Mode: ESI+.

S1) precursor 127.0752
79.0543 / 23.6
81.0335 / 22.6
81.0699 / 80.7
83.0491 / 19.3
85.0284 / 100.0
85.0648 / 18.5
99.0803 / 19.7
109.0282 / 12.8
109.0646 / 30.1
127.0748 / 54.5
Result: Peaks explained: 109.0646 C7H9O+, 85.0284 C4H5O2+, 81.0699 C6H9+. Composition C7H11O2+; not identified further. Estimated probability 1.00. Retention time: 0.7 min.

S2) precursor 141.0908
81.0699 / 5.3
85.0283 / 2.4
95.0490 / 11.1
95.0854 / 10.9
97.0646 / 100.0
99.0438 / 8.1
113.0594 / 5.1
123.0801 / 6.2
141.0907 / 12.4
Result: Peaks explained: 97.0646 C6H9O+, 95.0490 C6H7O+. Composition C8H13O2+; not identified further. Estimated probability 1.00. Retention time: 0.7 min.

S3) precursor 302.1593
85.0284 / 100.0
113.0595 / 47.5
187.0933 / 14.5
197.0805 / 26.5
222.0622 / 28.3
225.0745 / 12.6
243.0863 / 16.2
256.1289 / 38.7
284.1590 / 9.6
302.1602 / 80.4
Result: Fragment formulas: 243.0863 C11H15O6+, 225.0745 C11H13O5+, 197.0805 C10H13O4+, 113.0595 C6H9O2+, 85.0284 C4H5O2+. acylcarnitine; CAR 7:2;O2; C14H23NO6; [M+H]+. Retention time: 0.6 min.

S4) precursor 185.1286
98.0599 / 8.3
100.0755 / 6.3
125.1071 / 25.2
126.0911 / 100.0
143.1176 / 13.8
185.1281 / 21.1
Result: Main product ions: 143.1176 C7H15N2O+, 126.0911 C7H12NO+, 98.0599 C5H8NO+. Composition C9H17N2O2+; not identified further. Estimated probability 1.00. Retention time: 0.7 min.

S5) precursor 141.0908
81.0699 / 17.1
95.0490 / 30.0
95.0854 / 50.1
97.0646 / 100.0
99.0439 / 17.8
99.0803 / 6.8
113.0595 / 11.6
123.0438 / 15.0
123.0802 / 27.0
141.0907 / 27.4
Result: Fragments: 123.0802 C8H11O+, 99.0439 C5H7O2+, 97.0646 C6H9O+, 95.0854 C7H11+, 95.0490 C6H7O+, 81.0699 C6H9+. Composition C8H13O2+; not identified further. Estimated probability 1.00. Retention time: 0.8 min.

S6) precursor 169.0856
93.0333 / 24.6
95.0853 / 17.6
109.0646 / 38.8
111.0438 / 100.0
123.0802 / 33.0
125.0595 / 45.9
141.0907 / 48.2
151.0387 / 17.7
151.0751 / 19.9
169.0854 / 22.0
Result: Peaks explained: 141.0907 C8H13O2+, 125.0595 C7H9O2+, 111.0438 C6H7O2+. Composition C9H13O3+; not identified further. Estimated probability 1.00. Retention time: 0.8 min.

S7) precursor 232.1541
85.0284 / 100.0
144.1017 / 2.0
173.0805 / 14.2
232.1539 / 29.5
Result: Assigned ions: 173.0805 C8H13O4+, 85.0284 C4H5O2+. acylcarnitine; CAR 4:0; C11H21NO4; [M+H]+. Retention time: 0.8 min.

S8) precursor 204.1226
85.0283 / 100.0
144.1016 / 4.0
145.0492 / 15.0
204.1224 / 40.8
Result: Main product ions: 145.0492 C6H9O4+, 85.0283 C4H5O2+. Composition C9H18NO4+; not identified further. Class: Carboxylic acids and derivatives. Estimated probability 1.00. Retention time: 0.4 min.

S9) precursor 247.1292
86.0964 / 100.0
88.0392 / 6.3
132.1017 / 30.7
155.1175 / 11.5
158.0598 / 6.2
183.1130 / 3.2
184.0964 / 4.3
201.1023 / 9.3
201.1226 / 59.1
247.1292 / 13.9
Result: Fragments: 201.1226 C9H17N2O3+, 158.0598 C10H8NO+, 155.1175 C8H15N2O+, 132.1017 C6H14NO2+, 88.0392 C3H6NO2+, 86.0964 C5H12N+. Ion C10H19N2O5+, likely [M+H]+ of C10H18N2O5; structure open. Estimated probability 0.97. Retention time: 0.7 min.
Structure candidates for C10H18N2O5 [M+H]+, most likely first: beta-Aspartylleucine, CC(C)CC(NC(=O)CC(N)C(=O)O)C(=O)O: 0.43; Asp-Ile, CCC(C)C(NC(=O)C(N)CC(=O)O)C(=O)O: 0.03; other: 0.54

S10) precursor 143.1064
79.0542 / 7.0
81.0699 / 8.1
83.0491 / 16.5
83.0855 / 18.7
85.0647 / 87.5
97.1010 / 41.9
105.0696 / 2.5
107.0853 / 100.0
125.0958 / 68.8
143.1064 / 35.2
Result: Main product ions: 107.0853 C8H11+, 85.0647 C5H9O+. Ion C8H15O2+, likely [M+H]+ of C8H14O2; structure open. Estimated probability 0.80. Retention time: 1.0 min.

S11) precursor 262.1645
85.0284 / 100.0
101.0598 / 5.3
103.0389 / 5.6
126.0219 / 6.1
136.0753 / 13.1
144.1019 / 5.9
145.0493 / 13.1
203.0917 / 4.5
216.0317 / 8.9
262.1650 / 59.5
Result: Peaks explained: 136.0753 C8H10NO+, 85.0284 C4H5O2+. Lipid: CAR 5:0;O (C12H23NO5, [M+H]+). Retention time: 0.6 min.

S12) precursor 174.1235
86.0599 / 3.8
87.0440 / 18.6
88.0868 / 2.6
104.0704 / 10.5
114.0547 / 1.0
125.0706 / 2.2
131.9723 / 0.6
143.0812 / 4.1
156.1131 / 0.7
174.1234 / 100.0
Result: Main product ions: 143.0812 C6H11N2O2+, 125.0706 C6H9N2O+, 104.0704 C4H10NO2+, 88.0868 C3H10N3+, 87.0440 C4H7O2+, 86.0599 C4H8NO+. Ion C7H16N3O2+, likely [M+H]+ of C7H15N3O2; structure open. Class: Carboxylic acids and derivatives. Estimated probability 0.97. Retention time: 0.4 min.
Structure candidates for C7H15N3O2 [M+H]+, most likely first: CN=C(NC)NCCCC(=O)O (in silico): 0.23; other: 0.77

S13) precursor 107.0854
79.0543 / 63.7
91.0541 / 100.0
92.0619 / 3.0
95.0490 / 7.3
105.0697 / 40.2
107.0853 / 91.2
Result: Fragment formulas: 91.0541 C7H7+, 79.0543 C6H7+. Composition C8H11+; not identified further. Estimated probability 1.00. Retention time: 1.0 min.

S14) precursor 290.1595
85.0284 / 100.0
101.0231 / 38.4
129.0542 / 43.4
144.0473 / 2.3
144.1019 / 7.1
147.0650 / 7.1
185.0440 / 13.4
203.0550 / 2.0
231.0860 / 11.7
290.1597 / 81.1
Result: Fragments: 231.0860 C10H15O6+, 147.0650 C6H11O4+, 144.1019 C7H14NO2+, 129.0542 C6H9O3+, 101.0231 C4H5O3+, 85.0284 C4H5O2+. Lipid: CAR 6:1;O2 (C13H23NO6, [M+H]+). Retention time: 1.0 min.

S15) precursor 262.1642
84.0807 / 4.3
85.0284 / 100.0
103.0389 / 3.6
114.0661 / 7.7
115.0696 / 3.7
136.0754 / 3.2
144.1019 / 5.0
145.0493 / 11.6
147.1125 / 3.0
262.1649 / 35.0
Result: Peaks explained: 145.0493 C6H9O4+, 144.1019 C7H14NO2+, 85.0284 C4H5O2+. Level 3: CAR 5:0;O | C12H23NO5 | [M+H]+. The places of the oxygens and of any double bond are not determined. Retention time: 0.4 min.

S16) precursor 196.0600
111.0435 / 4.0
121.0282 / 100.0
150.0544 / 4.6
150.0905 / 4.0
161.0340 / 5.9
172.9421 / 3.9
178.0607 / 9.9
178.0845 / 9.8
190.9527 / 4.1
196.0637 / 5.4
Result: Fragment formulas: 150.0544 C8H8NO2+, 121.0282 C7H5O2+, 111.0435 C6H7O2+. Composition C9H10NO4+; not identified further. Estimated probability 1.00. Retention time: 0.7 min.

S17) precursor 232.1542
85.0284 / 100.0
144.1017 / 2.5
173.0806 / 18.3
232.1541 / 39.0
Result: Fragments: 173.0806 C8H13O4+, 85.0284 C4H5O2+. Composition C11H22NO4+; not identified further. Estimated probability 1.00. Retention time: 0.6 min.

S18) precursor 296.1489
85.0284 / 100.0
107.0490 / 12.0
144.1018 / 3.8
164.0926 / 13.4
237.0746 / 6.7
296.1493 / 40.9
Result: Assigned ions: 237.0746 C12H13O5+, 107.0490 C7H7O+, 85.0284 C4H5O2+. Composition C15H22NO5+; not identified further. Class: Fatty Acyls. Estimated probability 1.00. Retention time: 0.9 min.

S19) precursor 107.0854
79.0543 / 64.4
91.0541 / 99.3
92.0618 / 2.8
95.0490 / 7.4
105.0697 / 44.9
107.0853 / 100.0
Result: Fragments: 91.0541 C7H7+, 79.0543 C6H7+. Composition C8H11+; not identified further. Estimated probability 1.00. Retention time: 0.8 min.

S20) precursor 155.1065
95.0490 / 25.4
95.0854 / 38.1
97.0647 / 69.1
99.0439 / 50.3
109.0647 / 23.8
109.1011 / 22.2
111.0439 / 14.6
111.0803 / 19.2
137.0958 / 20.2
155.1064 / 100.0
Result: Main product ions: 99.0439 C5H7O2+, 97.0647 C6H9O+, 95.0854 C7H11+. Ion C9H15O2+, likely [M+H]+ of C9H14O2; structure open. Estimated probability 0.85. Retention time: 0.9 min.

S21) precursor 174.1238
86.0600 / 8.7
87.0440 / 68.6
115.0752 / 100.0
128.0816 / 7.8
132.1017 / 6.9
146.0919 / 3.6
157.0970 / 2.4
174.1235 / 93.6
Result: Main product ions: 128.0816 C5H10N3O+, 115.0752 C6H11O2+, 87.0440 C4H7O2+, 86.0600 C4H8NO+. Ion C7H16N3O2+, likely [M+H]+ of C7H15N3O2; structure open. Class: Carboxylic acids and derivatives. Estimated probability 0.99. Retention time: 0.6 min.
Structure candidates for C7H15N3O2 [M+H]+, most likely first: ethyl 4-(diaminomethylideneamino)butanoate, CCOC(=O)CCCNC(=N)N (in silico): 0.17; other: 0.83

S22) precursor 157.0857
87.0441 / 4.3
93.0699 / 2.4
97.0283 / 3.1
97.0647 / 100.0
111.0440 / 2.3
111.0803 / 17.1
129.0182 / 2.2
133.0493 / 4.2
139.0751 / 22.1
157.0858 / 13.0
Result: Peaks explained: 139.0751 C8H11O2+, 111.0803 C7H11O+, 97.0647 C6H9O+. Composition C8H13O3+; not identified further. Estimated probability 1.00. Retention time: 0.7 min.

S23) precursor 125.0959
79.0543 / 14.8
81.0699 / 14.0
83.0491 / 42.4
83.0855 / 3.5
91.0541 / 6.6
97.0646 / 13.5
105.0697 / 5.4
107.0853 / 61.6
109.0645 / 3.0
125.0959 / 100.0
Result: Main product ions: 107.0853 C8H11+, 83.0491 C5H7O+, 81.0699 C6H9+, 79.0543 C6H7+. Composition C8H13O+; not identified further. Class: Organooxygen compounds. Estimated probability 1.00. Retention time: 1.0 min.

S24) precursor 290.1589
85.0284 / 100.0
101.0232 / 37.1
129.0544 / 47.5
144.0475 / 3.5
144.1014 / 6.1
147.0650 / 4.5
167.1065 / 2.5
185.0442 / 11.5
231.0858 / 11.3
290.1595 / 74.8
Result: Peaks explained: 129.0544 C6H9O3+, 85.0284 C4H5O2+. Lipid: CAR 6:1;O2 (C13H23NO6, [M+H]+). Retention time: 0.9 min.

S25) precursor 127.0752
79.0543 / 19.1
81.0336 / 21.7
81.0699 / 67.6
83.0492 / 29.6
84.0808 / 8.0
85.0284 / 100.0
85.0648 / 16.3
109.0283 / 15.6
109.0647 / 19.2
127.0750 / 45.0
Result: Assigned ions: 85.0284 C4H5O2+, 81.0699 C6H9+. Composition C7H11O2+; not identified further. Estimated probability 1.00. Retention time: 0.6 min.

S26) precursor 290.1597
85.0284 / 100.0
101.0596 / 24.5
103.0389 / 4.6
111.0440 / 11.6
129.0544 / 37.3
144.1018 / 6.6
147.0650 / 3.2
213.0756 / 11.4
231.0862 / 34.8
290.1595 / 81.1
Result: Fragment formulas: 231.0862 C10H15O6+, 213.0756 C10H13O5+, 129.0544 C6H9O3+, 111.0440 C6H7O2+, 101.0596 C5H9O2+, 85.0284 C4H5O2+. Composition C13H24NO6+; not identified further. Class: Fatty Acyls. Estimated probability 1.00. Retention time: 0.6 min.

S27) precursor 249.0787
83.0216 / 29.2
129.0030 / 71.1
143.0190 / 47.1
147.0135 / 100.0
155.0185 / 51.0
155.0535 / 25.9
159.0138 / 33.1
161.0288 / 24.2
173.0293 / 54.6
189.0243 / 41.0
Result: Unknown. Retention time: 0.3 min.

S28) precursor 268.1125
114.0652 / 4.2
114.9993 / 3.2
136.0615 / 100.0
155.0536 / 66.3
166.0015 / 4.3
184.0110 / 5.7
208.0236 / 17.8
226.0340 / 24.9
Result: No annotation. Retention time: 0.3 min.

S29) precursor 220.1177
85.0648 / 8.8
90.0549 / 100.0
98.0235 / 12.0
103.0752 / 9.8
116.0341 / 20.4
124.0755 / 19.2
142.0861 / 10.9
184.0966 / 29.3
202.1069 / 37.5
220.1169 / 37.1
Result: Losses: H2O (water) to 202.1069, H4O2 (two waters) to 184.0966. pantothenic acid, C9H17NO5, [M+H]+, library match (level 2). SMILES CC(C)(CO)C(O)C(=O)NCCC(=O)O A positional isomer or stereoisomer could give the same spectrum. Class: Organic oxygen compounds > Organooxygen compounds. Retention time: 0.7 min.

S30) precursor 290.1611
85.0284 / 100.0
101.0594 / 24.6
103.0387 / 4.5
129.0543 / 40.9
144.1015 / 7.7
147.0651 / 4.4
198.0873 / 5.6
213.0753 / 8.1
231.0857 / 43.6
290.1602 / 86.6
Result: Assigned ions: 231.0857 C10H15O6+, 129.0543 C6H9O3+, 85.0284 C4H5O2+. Composition C13H24NO6+; not identified further. Class: Fatty Acyls. Estimated probability 1.00. Retention time: 0.7 min.

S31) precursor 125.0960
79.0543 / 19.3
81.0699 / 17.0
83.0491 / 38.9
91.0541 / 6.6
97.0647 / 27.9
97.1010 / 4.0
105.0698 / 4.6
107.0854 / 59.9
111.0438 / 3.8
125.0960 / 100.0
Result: Main product ions: 107.0854 C8H11+, 97.0647 C6H9O+, 83.0491 C5H7O+. Composition C8H13O+; not identified further. Class: Organooxygen compounds. Estimated probability 1.00. Retention time: 0.8 min.

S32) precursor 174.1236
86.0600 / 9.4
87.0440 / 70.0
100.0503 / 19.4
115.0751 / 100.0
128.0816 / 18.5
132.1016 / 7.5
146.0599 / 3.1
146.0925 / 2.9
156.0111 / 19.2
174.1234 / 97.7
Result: Fragments: 115.0751 C6H11O2+, 87.0440 C4H7O2+. Ion C7H16N3O2+, likely [M+H]+ of C7H15N3O2; structure open. Class: Carboxylic acids and derivatives. Estimated probability 0.98. Retention time: 0.7 min.
Structure candidates for C7H15N3O2 [M+H]+, most likely first: ethyl 4-(diaminomethylideneamino)butanoate, CCOC(=O)CCCNC(=N)N (in silico): 0.17; other: 0.83

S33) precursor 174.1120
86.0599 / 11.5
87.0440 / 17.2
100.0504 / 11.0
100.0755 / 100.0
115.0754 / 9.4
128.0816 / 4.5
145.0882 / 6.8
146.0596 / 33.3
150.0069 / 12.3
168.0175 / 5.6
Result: Main product ions: 115.0754 C6H11O2+, 100.0755 C5H10NO+, 87.0440 C4H7O2+, 86.0599 C4H8NO+. Ion C8H16NO3+, likely [M+H]+ of C8H15NO3; structure open. Estimated probability 0.94. Retention time: 0.9 min.

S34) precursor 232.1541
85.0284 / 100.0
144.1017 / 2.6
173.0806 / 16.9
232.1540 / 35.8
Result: Fragment formulas: 173.0806 C8H13O4+, 85.0284 C4H5O2+. Composition C11H22NO4+; not identified further. Estimated probability 1.00. Retention time: 0.6 min.

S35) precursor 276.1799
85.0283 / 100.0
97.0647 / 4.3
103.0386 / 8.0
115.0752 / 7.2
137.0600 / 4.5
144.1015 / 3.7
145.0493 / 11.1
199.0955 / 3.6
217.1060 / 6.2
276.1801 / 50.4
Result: Fragment formulas: 217.1060 C10H17O5+, 145.0493 C6H9O4+, 137.0600 C8H9O2+, 115.0752 C6H11O2+, 103.0386 C4H7O3+, 85.0283 C4H5O2+. [M+H]+ of CAR 6:0;O, C13H25NO5 (rule-based lipid annotation). The places of the oxygens and of any double bond are not determined. Retention time: 0.9 min.

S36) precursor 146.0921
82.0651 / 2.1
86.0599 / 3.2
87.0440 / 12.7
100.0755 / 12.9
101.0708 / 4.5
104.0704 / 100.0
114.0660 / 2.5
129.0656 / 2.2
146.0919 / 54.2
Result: Fragments: 104.0704 C4H10NO2+, 101.0708 C4H9N2O+, 87.0440 C4H7O2+, 86.0599 C4H8NO+. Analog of Creatine (CN(CC(=O)O)C(=N)N); mass difference +14.0157, +CH2. Likely C5H11N3O2, observed as [M+H]+. Probably one more CH2 (methylated form or homolog); the site is not known. The formula is firmer than the structure. Retention time: 0.3 min.

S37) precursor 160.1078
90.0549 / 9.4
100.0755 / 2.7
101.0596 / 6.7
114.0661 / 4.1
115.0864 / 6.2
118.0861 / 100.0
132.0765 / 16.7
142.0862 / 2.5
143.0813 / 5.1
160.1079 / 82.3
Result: Fragment formulas: 143.0813 C6H11N2O2+, 132.0765 C4H10N3O2+, 118.0861 C5H12NO2+, 115.0864 C5H11N2O+, 101.0596 C5H9O2+, 90.0549 C3H8NO2+. Ion C6H14N3O2+, likely [M+H]+ of C6H13N3O2; structure open. Estimated probability 0.98. Retention time: 0.5 min.
Structure candidates for C6H13N3O2 [M+H]+, most likely first: ethyl 2-[carbamimidoyl(methyl)amino]acetate, CCOC(=O)CN(C)C(=N)N: 0.49; other: 0.51

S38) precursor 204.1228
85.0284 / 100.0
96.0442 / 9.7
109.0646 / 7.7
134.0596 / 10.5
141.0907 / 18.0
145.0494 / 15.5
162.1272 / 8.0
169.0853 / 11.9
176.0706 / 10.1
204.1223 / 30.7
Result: Fragments: 141.0907 C8H13O2+, 85.0284 C4H5O2+. Composition C9H18NO4+; not identified further. Estimated probability 1.00. Retention time: 0.7 min.

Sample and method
Organism listed for the study: Homo sapiens
MS platform: Q Exactive
Extract: ethanol
Setting: house
Material: surface swab
Title: Homechem LCMS data
Accession: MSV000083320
